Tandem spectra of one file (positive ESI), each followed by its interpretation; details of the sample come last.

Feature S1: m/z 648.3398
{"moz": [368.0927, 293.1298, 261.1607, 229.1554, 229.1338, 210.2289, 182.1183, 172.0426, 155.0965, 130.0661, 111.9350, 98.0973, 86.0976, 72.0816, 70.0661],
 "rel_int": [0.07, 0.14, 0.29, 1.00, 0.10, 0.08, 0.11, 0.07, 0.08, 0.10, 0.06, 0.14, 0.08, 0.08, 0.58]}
Likely formula C35H45N5O7 ([M+H]+, ion C35H46N5O7+). Eluted at 12.1 min.
Fragment ions: 293.1298 C18H17N2O2+; 261.1607 C15H21N2O2+; 229.1554 C11H21N2O3+; 229.1338 C14H17N2O+; 182.1183 C10H16NO2+; 130.0661 C9H8N+; 98.0973 C6H12N+; 86.0976 C5H12N+; 72.0816 C4H10N+; 70.0661 C4H8N+

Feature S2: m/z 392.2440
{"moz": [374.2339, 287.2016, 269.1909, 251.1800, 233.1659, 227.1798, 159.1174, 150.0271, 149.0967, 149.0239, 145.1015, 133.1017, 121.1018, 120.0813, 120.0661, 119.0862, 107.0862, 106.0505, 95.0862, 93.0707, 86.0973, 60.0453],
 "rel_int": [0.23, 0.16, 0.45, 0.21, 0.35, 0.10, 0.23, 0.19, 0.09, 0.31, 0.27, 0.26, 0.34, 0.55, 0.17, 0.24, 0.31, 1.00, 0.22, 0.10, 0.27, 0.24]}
Likely formula C22H33NO5 ([M+H]+, ion C22H34NO5+). Eluted at 12.2 min.
Fragment ions: 374.2339 C22H32NO4+ (H2O lost); 287.2016 C19H27O2+ (C3H7NO3 lost); 269.1909 C19H25O+ (C3H9NO4 lost); 251.1800 C19H23+ (C3H11NO5 lost); 227.1798 C17H23+ (C5H11NO5 lost); 159.1174 C12H15+; 149.0967 C10H13O+; 149.0239 C8H5O3+; 145.1015 C11H13+; 133.1017 C10H13+; 121.1018 C9H13+; 120.0813 C8H10N+; 120.0661 C4H10NO3+; 119.0862 C9H11+; 107.0862 C8H11+; 106.0505 C3H8NO3+; 95.0862 C7H11+; 93.0707 C7H9+; 86.0973 C5H12N+; 60.0453 C2H6NO+

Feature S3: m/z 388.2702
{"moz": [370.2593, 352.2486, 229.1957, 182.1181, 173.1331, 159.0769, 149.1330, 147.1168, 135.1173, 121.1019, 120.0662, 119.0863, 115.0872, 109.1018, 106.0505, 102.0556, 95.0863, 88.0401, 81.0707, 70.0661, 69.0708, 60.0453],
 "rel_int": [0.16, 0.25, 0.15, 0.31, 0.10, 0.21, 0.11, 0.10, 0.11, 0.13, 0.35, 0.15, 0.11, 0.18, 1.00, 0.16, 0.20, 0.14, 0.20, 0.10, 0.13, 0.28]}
Likely formula C20H37NO6 ([M+H]+, ion C20H38NO6+). Eluted at 12.2 min.
Fragment ions: 370.2593 C20H36NO5+ (H2O lost); 352.2486 C20H34NO4+ (2 H2O lost); 229.1957 C17H25+ (C3H13NO6 lost); 182.1181 C10H16NO2+; 173.1331 C13H17+; 149.1330 C11H17+; 147.1168 C11H15+; 135.1173 C10H15+; 121.1019 C9H13+; 120.0662 C4H10NO3+; 119.0863 C9H11+; 109.1018 C8H13+; 106.0505 C3H8NO3+; 102.0556 C4H8NO2+; 95.0863 C7H11+; 88.0401 C3H6NO2+; 81.0707 C6H9+; 70.0661 C4H8N+; 69.0708 C5H9+; 60.0453 C2H6NO+

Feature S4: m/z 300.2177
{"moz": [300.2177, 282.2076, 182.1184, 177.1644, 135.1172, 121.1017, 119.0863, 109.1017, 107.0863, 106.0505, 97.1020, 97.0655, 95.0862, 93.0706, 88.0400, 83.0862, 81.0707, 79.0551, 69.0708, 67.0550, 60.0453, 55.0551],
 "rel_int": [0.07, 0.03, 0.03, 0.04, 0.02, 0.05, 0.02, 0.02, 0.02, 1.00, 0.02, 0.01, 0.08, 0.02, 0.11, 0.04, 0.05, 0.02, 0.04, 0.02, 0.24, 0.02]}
Likely formula C16H29NO4 ([M+H]+, ion C16H30NO4+). Likely class: Carboxylic acids and derivatives. Eluted at 12.2 min.
Fragment ions: 300.2177 precursor; 121.1017 C9H13+ (C7H17NO4 lost); 106.0505 C3H8NO3+ (C13H22O lost); 95.0862 C7H11+; 88.0400 C3H6NO2+; 81.0707 C6H9+; 69.0708 C5H9+; 60.0453 C2H6NO+

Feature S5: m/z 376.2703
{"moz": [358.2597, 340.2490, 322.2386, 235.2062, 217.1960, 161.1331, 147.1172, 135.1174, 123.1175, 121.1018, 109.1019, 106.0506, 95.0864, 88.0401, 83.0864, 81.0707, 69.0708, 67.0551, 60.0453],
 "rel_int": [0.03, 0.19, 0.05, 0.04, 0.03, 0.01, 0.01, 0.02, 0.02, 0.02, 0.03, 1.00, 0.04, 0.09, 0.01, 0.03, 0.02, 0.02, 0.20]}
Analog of 3-hydroxyhexadecanoyl serine (CCCCCCCCCCCCCC(O)CC(=O)NC(CO)C(=O)O); mass difference +15.9949, +O. 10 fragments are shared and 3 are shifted. So [M+H]+ of C19H37NO6. Most simply an extra oxygen (hydroxylated or oxidized form), position undetermined. The link is tentative. Eluted at 12.2 min.
Fragment ions: 358.2597 C19H36NO5+ (H2O lost); 340.2490 C19H34NO4+ (2 H2O lost); 235.2062 C16H27O+ (C3H11NO5 lost); 135.1174 C10H15+; 123.1175 C9H15+; 121.1018 C9H13+; 109.1019 C8H13+; 106.0506 C3H8NO3+; 95.0864 C7H11+; 88.0401 C3H6NO2+; 83.0864 C6H11+; 81.0707 C6H9+; 69.0708 C5H9+; 67.0551 C5H7+; 60.0453 C2H6NO+

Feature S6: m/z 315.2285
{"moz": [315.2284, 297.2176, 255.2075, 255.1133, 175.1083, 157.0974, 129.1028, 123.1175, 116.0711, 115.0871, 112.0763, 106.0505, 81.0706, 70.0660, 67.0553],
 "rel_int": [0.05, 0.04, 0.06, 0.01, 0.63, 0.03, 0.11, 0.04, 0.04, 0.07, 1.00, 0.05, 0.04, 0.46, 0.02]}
Likely formula C16H30N2O4 ([M+H]+, ion C16H31N2O4+). Likely class: Carboxylic acids and derivatives. Eluted at 12.2 min.
Fragment ions: 315.2284 precursor; 297.2176 C16H29N2O3+ (H2O lost); 255.2075 C14H27N2O2+ (C2H4O2 lost); 175.1083 C7H15N2O3+ (C9H16O lost); 129.1028 C6H13N2O+ (C10H18O3 lost); 115.0871 C5H11N2O+; 112.0763 C6H10NO+; 106.0505 C3H8NO3+; 70.0660 C4H8N+
Chance of each structure for C16H30N2O4 [M+H]+: 0.07 CCCCCCCCC(=O)NC(CCCNC(C)=O)C(=O)O (in silico); 0.05 CCCCCCCCC(=O)NCCCC(NC(C)=O)C(=O)O (in silico); 0.88 none of these

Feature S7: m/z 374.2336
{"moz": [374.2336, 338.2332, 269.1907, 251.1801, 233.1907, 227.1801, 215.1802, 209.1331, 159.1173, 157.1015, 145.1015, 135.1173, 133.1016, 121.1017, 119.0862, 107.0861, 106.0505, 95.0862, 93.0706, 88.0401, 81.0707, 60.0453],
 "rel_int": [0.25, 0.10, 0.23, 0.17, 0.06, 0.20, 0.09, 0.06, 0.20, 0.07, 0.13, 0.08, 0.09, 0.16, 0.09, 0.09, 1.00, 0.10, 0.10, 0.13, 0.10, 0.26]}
Ion formula C22H32NO4+; adduct and structure open. Eluted at 12.2 min.
Fragment ions: 374.2336 precursor; 269.1907 C19H25O+ (C3H7NO3 lost); 251.1801 C19H23+ (C3H9NO4 lost); 233.1907 C16H25O+ (C6H7NO3 lost); 227.1801 C17H23+ (C5H9NO4 lost); 215.1802 C16H23+ (C6H9NO4 lost); 209.1331 C16H17+ (C6H15NO4 lost); 159.1173 C12H15+; 157.1015 C12H13+; 145.1015 C11H13+; 135.1173 C10H15+; 133.1016 C10H13+; 121.1017 C9H13+; 119.0862 C9H11+; 107.0861 C8H11+; 106.0505 C3H8NO3+; 95.0862 C7H11+; 93.0706 C7H9+; 88.0401 C3H6NO2+; 81.0707 C6H9+; 60.0453 C2H6NO+

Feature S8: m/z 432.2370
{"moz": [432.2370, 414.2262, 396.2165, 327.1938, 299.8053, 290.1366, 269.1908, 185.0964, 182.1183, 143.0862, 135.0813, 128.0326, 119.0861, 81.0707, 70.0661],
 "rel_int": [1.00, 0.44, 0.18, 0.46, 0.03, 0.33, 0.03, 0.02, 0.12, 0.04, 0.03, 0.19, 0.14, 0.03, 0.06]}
Likely formula C22H35NO6 ([M+Na]+, ion C22H35NNaO6+). Eluted at 12.2 min.
Fragment ions: 432.2370 precursor; 414.2262 C22H33NNaO5+ (H2O lost); 327.1938 C19H28NaO3+ (C3H7NO3 lost); 290.1366 C14H21NNaO4+ (C8H14O2 lost); 269.1908 C19H25O+ (C3H10NNaO5 lost); 185.0964 C13H13O+; 182.1183 C10H16NO2+; 143.0862 C11H11+; 135.0813 C9H11O+; 128.0326 C3H7NNaO3+; 119.0861 C9H11+; 81.0707 C6H9+; 70.0661 C4H8N+

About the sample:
Species: Bacillus amyloliquefaciens
Acquired on: Q Exactive
Preparation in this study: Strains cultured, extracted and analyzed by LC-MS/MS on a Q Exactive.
Sample metadata: strain: GZYCT-4
Dataset: Tiny Earth JGI strains Batch 1
Repository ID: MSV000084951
